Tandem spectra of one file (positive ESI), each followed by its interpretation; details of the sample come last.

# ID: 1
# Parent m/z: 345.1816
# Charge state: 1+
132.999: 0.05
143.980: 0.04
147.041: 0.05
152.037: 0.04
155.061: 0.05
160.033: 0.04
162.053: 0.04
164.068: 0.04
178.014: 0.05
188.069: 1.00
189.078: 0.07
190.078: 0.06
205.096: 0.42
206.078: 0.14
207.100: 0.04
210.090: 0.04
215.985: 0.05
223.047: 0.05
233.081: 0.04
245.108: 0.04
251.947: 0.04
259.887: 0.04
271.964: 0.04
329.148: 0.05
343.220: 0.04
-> The ion is C19H25N2O4+. Retention 3.2 min.
Assigned peaks: m/z 155.061 C10H7N2+ (C9H18O4 lost) | m/z 188.069 C11H10NO2+ (C8H15NO2 lost) | m/z 205.096 C11H13N2O2+ (C8H12O2 lost) | m/z 233.081 C13H13O4+ (C6H12N2 lost) | m/z 329.148 C18H21N2O4+ (CH4 lost)

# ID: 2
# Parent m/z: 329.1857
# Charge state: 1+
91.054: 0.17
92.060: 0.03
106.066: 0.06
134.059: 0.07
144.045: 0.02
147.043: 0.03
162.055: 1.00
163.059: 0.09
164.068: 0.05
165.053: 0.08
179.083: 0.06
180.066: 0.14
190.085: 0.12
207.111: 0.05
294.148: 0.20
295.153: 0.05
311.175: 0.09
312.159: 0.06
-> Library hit: labetalol; C19H24N2O3; [M+H]+; CC(CCc1ccccc1)NCC(O)c1ccc(O)c(C(N)=O)c1. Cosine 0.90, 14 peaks. Retention 3.7 min.
Assigned peaks: m/z 134.059 C8H8NO+ (C11H17NO2 lost) | m/z 144.045 C9H6NO+ (C10H19NO2 lost) | m/z 147.043 C9H7O2+ (C10H18N2O lost) | m/z 162.055 C9H8NO2+ (C10H17NO lost) | m/z 165.053 C9H9O3+ (C10H16N2 lost) | m/z 180.066 C9H10NO3+ (C10H15N lost) | m/z 207.111 C11H15N2O2+ (C8H10O lost) | m/z 294.148 C19H20NO2+ (H2O + NH3 lost) | m/z 311.175 C19H23N2O2+ (H2O lost) | m/z 312.159 C19H22NO3+ (NH3 lost)

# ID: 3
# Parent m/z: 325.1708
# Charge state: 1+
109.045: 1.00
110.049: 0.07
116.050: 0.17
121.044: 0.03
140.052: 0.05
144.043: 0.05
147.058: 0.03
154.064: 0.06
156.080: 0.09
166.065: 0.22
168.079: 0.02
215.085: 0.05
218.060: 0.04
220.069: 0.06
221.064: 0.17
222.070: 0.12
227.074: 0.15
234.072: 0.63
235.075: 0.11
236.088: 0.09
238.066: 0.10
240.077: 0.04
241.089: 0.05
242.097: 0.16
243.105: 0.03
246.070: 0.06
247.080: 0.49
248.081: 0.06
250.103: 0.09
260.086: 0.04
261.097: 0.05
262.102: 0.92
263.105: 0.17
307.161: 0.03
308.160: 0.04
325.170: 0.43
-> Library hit: Citalopram; C20H21FN2O; [M+H]+; CN(C)CCCC1(c2ccc(F)cc2)OCc2cc(C#N)ccc21. Retention 4.2 min.
Assigned peaks: m/z 109.045 C7H6F+ fluorobenzyl | m/z 121.044 C8H6F+ | m/z 154.064 C11H8N+ (C9H14FNO lost) | m/z 156.080 C11H10N+ (C9H12FNO lost) | m/z 166.065 C12H8N+ (C8H14FNO lost) | m/z 215.085 C17H11+ (C3H11FN2O lost) | m/z 221.064 C15H8FN+• | m/z 227.074 C14H10FNO+• | m/z 238.066 C15H9FNO+ (C5H13N lost) | m/z 242.097 C15H13FNO+ (C5H9N lost) | m/z 247.080 C17H10FN+• | m/z 250.103 C17H13FN+ (C3H9NO lost) | m/z 262.102 C18H13FN+ (C2H9NO lost) | m/z 307.161 C20H20FN2+ (H2O lost) | m/z 325.170 C20H22FN2O+ precursor

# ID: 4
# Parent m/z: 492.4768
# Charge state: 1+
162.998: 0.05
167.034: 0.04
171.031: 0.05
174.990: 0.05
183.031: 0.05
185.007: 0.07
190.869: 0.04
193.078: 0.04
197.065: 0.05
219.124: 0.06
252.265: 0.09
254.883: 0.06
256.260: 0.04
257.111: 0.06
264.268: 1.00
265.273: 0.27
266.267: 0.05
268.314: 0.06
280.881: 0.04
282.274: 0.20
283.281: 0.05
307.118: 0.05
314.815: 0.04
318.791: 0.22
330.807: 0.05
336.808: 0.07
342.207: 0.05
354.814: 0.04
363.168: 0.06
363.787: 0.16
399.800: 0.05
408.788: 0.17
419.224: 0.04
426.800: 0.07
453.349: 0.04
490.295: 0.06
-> Cer 18:1;O2/14:0, C32H63NO3, [M+H-H2O]+; ceramide by its class-specific fragments. Double-bond positions are not determined. Retention 10.2 min.
Assigned peaks: m/z 264.268 C18H34N+

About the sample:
Organism: Homo sapiens
Acquired on: maXis
Clinical group: healthy
Material: breast milk
Method: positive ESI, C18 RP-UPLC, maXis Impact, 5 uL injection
Extract: methanol-water (4:1)
Tags: breast milk, GNPS, SEED CMI
MassIVE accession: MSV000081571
